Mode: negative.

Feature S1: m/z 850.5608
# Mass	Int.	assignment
77.0149	0.143
81.1002	0.150
133.0022	0.133
247.7975	0.181
255.2324	0.522	C16H31O2-
283.2420	0.378	C21H31-
327.2316	0.815
790.5389	1.000	C45H77NO8P- (loss of C2H4O2)
Call: PC 16:0_22:6, C46H80NO8P, [M+HCOO]-; phosphatidylcholine by its class-specific fragments. Retention time: 1369 s. Collision energy 25.

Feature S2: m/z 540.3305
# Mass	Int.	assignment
255.2328	1.000	C16H31O2-
301.2216	0.935
350.1230	0.233
480.3119	0.842
527.9936	0.308
Call: LPC 16:0, C24H50NO7P, [M+HCOO]-; lysophosphatidylcholine by its class-specific fragments. Retention time: 1352 s. Collision energy 25.

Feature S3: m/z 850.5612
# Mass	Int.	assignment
115.8637	0.158
144.9106	0.207
202.1414	0.183
255.2322	0.585	C16H31O2-
283.2436	0.356	C21H31-
301.2155	0.339
327.2321	0.809	C22H31O2-
595.6990	0.210
790.5356	1.000
Call: PC 16:0_22:6, C46H80NO8P, [M+HCOO]-; phosphatidylcholine by its class-specific fragments. Retention time: 1361 s. Collision energy 25.

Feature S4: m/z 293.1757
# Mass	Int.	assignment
220.1453	0.216
221.1541	0.824	C14H21O2- (loss of C3H4O2)
236.1051	1.000	C13H16O4-•
293.1771	0.740	precursor
Call: Likely formula C17H26O4 ([M-H]-, ion C17H25O4-). Retention time: 1343 s. Collision energy 25.
Possible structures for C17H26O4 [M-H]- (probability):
- CC(C)(C)C1=CC(O)(CCC(=O)O)C=C(C(C)(C)C)C1=O, p=37%
- CCOC(=O)C1=CC(O)(C(C)(C)C)C(=O)C(C(C)(C)C)=C1, p=4%
- (3,5-ditert-butyl-4-hydroxyphenyl) 3-hydroxypropanoate, CC(C)(C)c1cc(OC(=O)CCO)cc(C(C)(C)C)c1O, p=4%
- none of these, p=55%

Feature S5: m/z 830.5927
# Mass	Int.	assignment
159.8805	0.181
244.9163	0.183
279.2334	1.000	C18H31O2-
283.2657	0.292
301.2295	0.208
312.6983	0.194
336.2873	0.190
345.7421	0.200
770.5728	0.687
Call: phosphatidylcholine; PC 18:0_18:2; C44H84NO8P; [M+HCOO]-. Retention time: 1334 s. Collision energy 25.

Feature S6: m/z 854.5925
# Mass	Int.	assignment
176.8754	0.184
301.2079	0.451
303.2324	1.000	C20H31O2-
794.5660	0.531
802.9424	0.236
Call: Ion formula C47H85NO10P-; adduct and structure open. Likely class: Glycerophospholipids. Retention time: 1343 s. Collision energy 25.

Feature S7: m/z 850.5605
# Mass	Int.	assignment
156.8213	0.169
168.0428	0.186	C4H11NO4P-
189.1042	0.150
228.9528	0.205
255.2334	0.495	C16H31O2-
283.2411	0.185
301.2182	0.147
327.2322	0.932	C22H31O2-
362.0808	0.160
440.5016	0.139
567.0199	0.147
608.2797	0.152
790.5342	1.000
Call: [M+HCOO]- of PC 16:0_22:6, C46H80NO8P (rule-based lipid annotation). Retention time: 1347 s. Collision energy 25.

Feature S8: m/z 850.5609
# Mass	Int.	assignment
83.9892	0.181
110.9352	0.153
132.1208	0.141
210.1254	0.153	C8H21NO3P-
255.2330	0.662	C16H31O2-
256.7097	0.161
283.2426	0.178	C21H31-
293.2554	0.172
327.2318	1.000	C22H31O2-
525.3981	0.178
790.5363	0.829	C45H77NO8P- (loss of C2H4O2)
796.7305	0.192
Call: Fragments are those of a phosphatidylcholine. Mass fits PC 16:0_22:6, C46H80NO8P, as [M+HCOO]-. Retention time: 1354 s. Collision energy 25.

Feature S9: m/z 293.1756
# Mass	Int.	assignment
110.1043	0.058
220.1460	0.150	C14H20O2-•
221.1538	0.646	C14H21O2- (loss of C3H4O2)
236.1049	1.000	C13H16O4-•
249.1862	0.073	C16H25O2- (loss of CO2)
293.1769	0.682	precursor
Call: Likely formula C17H26O4 ([M-H]-, ion C17H25O4-). Retention time: 1350 s. Collision energy 25.
Possible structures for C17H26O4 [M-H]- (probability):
- CC(C)(C)C1=CC(O)(CCC(=O)O)C=C(C(C)(C)C)C1=O, p=37%
- CCOC(=O)C1=CC(O)(C(C)(C)C)C(=O)C(C(C)(C)C)=C1, p=4%
- (3,5-ditert-butyl-4-hydroxyphenyl) 3-hydroxypropanoate, CC(C)(C)c1cc(OC(=O)CCO)cc(C(C)(C)C)c1O, p=4%
- none of these, p=55%

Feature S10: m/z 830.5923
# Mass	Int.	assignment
84.9570	0.188
228.7511	0.222
279.2322	1.000	C18H31O2-
283.2643	0.334	C18H35O2-
325.0229	0.195
350.6508	0.243
717.2240	0.204
770.5707	0.799	C43H81NO8P- (loss of C2H4O2)
Call: Level 3: PC 18:0_18:2 | C44H84NO8P | [M+HCOO]-. Chain lengths come from the fragments; sn-positions and double-bond positions are open. Retention time: 1370 s. Collision energy 25.

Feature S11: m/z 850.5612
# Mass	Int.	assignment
95.9106	0.167
102.9297	0.187
130.8846	0.188
144.8932	0.220
168.0395	0.173
245.0409	0.180
255.2332	0.707	C16H31O2-
283.2447	0.223
327.2329	1.000	C22H31O2-
385.9258	0.194
480.3063	0.240
719.6807	0.205
749.1321	0.175
790.5352	0.787
Call: Lipid: PC 16:0_22:6 (C46H80NO8P, [M+HCOO]-). Retention time: 1340 s. Collision energy 25.

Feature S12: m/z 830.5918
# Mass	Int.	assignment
228.9309	0.184
279.2337	1.000
283.2634	0.186	C18H35O2-
285.1915	0.185
301.2354	0.517
448.9771	0.201
770.5675	0.935	C43H81NO8P- (loss of C2H4O2)
Call: Lipid: PC 18:0_18:2 (C44H84NO8P, [M+HCOO]-). Retention time: 1341 s. Collision energy 25.

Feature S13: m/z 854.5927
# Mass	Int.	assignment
272.8475	0.182
283.2649	0.322	C18H35O2-
284.1092	0.211
295.8389	0.197
301.2119	0.663
301.2473	0.236
303.2335	1.000	C20H31O2-
304.9144	0.235
607.5184	0.250	C37H69NO5-•
794.5728	0.561
Call: Fragments are those of a phosphatidylcholine. Mass fits PC 18:0_20:4, C46H84NO8P, as [M+HCOO]-. Retention time: 1352 s. Collision energy 25.

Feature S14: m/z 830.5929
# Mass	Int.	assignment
98.0067	0.211
234.1295	0.180	C17H16N-
239.2212	0.210
279.2315	1.000
283.2635	0.352	C18H35O2-
301.2233	0.343
612.8866	0.258
770.5689	0.645	C43H81NO8P- (loss of C2H4O2)
Call: Level 3: PC 18:0_18:2 | C44H84NO8P | [M+HCOO]-. Retention time: 1355 s. Collision energy 25.

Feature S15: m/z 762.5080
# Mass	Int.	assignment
112.9845	0.363
255.2326	0.835	C16H31O2-
301.2158	0.354
327.2327	1.000	C22H31O2-
762.5190	0.351
Call: Likely formula C43H74NO8P ([M-H]-, ion C43H73NO8P-). Likely class: Glycerophospholipids. Retention time: 1356 s. Collision energy 25.

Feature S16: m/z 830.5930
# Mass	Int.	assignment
175.0228	0.202
279.2334	1.000	C18H31O2-
283.2636	0.338	C18H35O2-
286.0705	0.215	C8H17NO8P-
301.2132	0.440
330.1241	0.218	C15H23O6P-•
770.5691	0.544	C43H81NO8P- (loss of C2H4O2)
Call: Lipid: PC 18:0_18:2 (C44H84NO8P, [M+HCOO]-). Retention time: 1363 s. Collision energy 25.

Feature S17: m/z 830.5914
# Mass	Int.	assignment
92.9029	0.167
113.0188	0.160
117.9918	0.159
168.0429	0.177	C4H11NO4P-
230.2369	0.182
279.2332	1.000	C18H31O2-
283.2624	0.247
770.5677	0.454	C43H81NO8P- (loss of C2H4O2)
Call: Head-group and chain ions give phosphatidylcholine: PC 18:0_18:2, C44H84NO8P, [M+HCOO]-. Retention time: 1349 s. Collision energy 25.

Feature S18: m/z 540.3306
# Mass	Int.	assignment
185.8368	0.239
255.2320	1.000	C16H31O2-
417.4557	0.235
480.3091	0.810	C23H47NO7P- (loss of C2H4O2)
509.2646	0.206
Call: lysophosphatidylcholine; LPC 16:0; C24H50NO7P; [M+HCOO]-. Retention time: 1342 s. Collision energy 25.

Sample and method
Source: Mus musculus
Mass spectrometer: Thermo Q Exactive Plus Orbitrap
Method: negative mode, reversed phase C18
Treatment: 24 h fasting, no NAC
Material: liver
Genotype: wild type
This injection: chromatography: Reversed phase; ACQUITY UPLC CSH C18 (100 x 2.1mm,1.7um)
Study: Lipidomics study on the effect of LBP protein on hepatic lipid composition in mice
